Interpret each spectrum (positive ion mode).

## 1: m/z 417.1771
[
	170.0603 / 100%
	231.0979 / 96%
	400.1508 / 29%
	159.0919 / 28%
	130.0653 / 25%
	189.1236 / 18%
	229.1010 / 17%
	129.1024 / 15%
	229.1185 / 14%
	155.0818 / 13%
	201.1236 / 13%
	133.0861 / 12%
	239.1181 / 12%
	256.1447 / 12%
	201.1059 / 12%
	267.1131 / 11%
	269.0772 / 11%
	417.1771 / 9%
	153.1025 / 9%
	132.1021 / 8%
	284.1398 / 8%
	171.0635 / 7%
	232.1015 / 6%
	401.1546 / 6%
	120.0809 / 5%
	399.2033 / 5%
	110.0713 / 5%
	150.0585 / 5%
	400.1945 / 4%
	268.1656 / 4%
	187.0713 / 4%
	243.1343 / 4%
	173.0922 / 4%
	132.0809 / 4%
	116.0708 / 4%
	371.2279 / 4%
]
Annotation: Ion formula C20H25N4O6+; adduct and structure open. Class: Carboxylic acids and derivatives. Estimated probability 1.00. RT = 2.2 min.
Fragment ions: m/z 110.0713 C5H8N3+; m/z 120.0809 C8H10N+; m/z 130.0653 C9H8N+; m/z 132.1021 C6H14NO2+; m/z 133.0861 C6H13O3+; m/z 153.1025 C8H13N2O+; m/z 155.0818 C7H11N2O2+; m/z 159.0919 C10H11N2+; m/z 170.0603 C11H8NO+; m/z 187.0713 C7H11N2O4+; m/z 189.1236 C8H17N2O3+; m/z 201.1236 C9H17N2O3+; m/z 229.1010 C18H13+; m/z 229.1185 C10H17N2O4+; m/z 231.0979 C9H15N2O5+; m/z 239.1181 C15H15N2O+; m/z 243.1343 C11H19N2O4+; m/z 256.1447 C15H18N3O+; m/z 267.1131 C16H15N2O2+; m/z 269.0772 C11H13N2O6+; m/z 284.1398 C16H18N3O2+; m/z 400.1508 C20H22N3O6+; m/z 417.1771 precursor

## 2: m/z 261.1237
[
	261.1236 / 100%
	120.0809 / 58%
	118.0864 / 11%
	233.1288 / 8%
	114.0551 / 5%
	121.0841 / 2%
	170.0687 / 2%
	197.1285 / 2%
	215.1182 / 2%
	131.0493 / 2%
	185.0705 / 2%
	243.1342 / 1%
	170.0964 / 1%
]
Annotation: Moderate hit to cyclo(Phe-4-Hyp), c1ccccc1CC1NC(=O)C2CC(O)CN2C1=O; C14H16N2O3 as [M+H]+. The formula is firmer than the structure. Compound class: Carboxylic acids and derivatives. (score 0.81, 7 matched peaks). RT = 2.2 min.
Fragment ions: m/z 114.0551 C5H8NO2+; m/z 120.0809 C8H10N+; m/z 131.0493 C9H7O+; m/z 215.1182 C13H15N2O+; m/z 233.1288 C13H17N2O2+; m/z 261.1236 precursor

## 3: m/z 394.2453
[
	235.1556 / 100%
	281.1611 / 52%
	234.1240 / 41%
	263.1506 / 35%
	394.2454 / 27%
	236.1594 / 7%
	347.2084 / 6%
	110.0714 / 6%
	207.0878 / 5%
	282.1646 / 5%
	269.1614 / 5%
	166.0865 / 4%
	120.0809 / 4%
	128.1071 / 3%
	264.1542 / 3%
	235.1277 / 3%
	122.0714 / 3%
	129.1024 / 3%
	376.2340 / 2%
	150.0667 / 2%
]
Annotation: Formula C19H31N5O4 ([M+H]+), rings plus double bonds: 7. No structure assigned. RT = 2.4 min.
Fragment ions: m/z 110.0714 C5H8N3+; m/z 207.0878 C9H11N4O2+; m/z 234.1240 C12H16N3O2+; m/z 235.1556 C12H19N4O+; m/z 263.1506 C13H19N4O2+; m/z 269.1614 C12H21N4O3+; m/z 281.1611 C13H21N4O3+; m/z 347.2084 C18H27N4O3+; m/z 394.2454 precursor

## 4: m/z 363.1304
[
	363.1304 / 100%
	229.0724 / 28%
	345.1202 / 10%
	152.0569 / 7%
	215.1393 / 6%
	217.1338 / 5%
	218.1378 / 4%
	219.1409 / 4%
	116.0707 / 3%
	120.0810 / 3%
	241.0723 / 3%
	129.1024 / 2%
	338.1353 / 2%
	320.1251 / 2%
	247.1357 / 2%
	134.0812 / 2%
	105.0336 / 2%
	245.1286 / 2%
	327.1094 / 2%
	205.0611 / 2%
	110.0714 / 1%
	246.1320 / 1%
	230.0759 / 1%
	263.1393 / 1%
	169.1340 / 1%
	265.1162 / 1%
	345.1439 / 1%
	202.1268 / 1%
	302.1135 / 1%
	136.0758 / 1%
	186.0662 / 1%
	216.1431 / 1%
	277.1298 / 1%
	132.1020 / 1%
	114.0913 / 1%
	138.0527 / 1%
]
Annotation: C16H19N4O6+; most likely C16H18N4O6 as [M+H]+. No structure assigned. Class: Pteridines and derivatives. Estimated probability 0.98. RT = 2.6 min.
Fragment ions: m/z 105.0336 C7H5O+; m/z 110.0714 C5H8N3+; m/z 116.0707 C5H10NO2+; m/z 120.0810 C8H10N+; m/z 134.0812 C5H12NO3+; m/z 205.0611 C10H9N2O3+; m/z 217.1338 C13H17N2O+; m/z 229.0724 C11H9N4O2+; m/z 241.0723 C12H9N4O2+; m/z 245.1286 C14H17N2O2+; m/z 263.1393 C14H19N2O3+; m/z 320.1251 C15H18N3O5+; m/z 327.1094 C16H15N4O4+; m/z 345.1202 C16H17N4O5+; m/z 363.1304 precursor
Candidates for C16H18N4O6 [M+H]+, with the chance of each: Cc1ccc2c(c1)nc1c(=O)[nH]c(=O)nc-1n2CC(O)C(O)C(O)CO, p=0.26; Cc1cccc2c1nc1c(=O)[nH]c(=O)nc-1n2CC(O)C(O)C(O)CO, p=0.21; Cn1c(=O)nc2n(CC(O)C(O)C(O)CO)c3ccccc3nc-2c1=O, p=0.10; C=c1nc2c(c(=O)[nH]1)=Nc1ccc(O)cc1N2CC(O)C(O)C(O)CO, p=0.05; something else, p=0.38

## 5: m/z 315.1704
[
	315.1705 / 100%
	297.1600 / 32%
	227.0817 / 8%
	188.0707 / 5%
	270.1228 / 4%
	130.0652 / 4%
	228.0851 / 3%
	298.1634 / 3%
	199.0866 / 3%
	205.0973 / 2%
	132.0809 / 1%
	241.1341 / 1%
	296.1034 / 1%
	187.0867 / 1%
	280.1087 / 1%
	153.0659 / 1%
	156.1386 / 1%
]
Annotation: C18H23N2O3+; most likely C18H22N2O3 as [M+H]+. No structure assigned. Estimated probability 0.86. RT = 2.8 min.
Fragment ions: m/z 130.0652 C9H8N+; m/z 188.0707 C11H10NO2+; m/z 199.0866 C12H11N2O+; m/z 205.0973 C11H13N2O2+; m/z 227.0817 C13H11N2O2+; m/z 297.1600 C18H21N2O2+; m/z 315.1705 precursor

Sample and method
Species: Pseudomonas sp. NP28-5
MS platform: Q Exactive
Study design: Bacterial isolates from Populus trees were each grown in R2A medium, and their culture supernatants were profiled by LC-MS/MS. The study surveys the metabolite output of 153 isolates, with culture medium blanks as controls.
Sample: strain: Pseudomonas sp. NP28-5; method: C18 reverse phase, positive mode, Q Exactive; material: culture supernatant; medium: R2A; extract: methanol-water (1:1)
Study: Populus trees 153 microbial isolates
Repository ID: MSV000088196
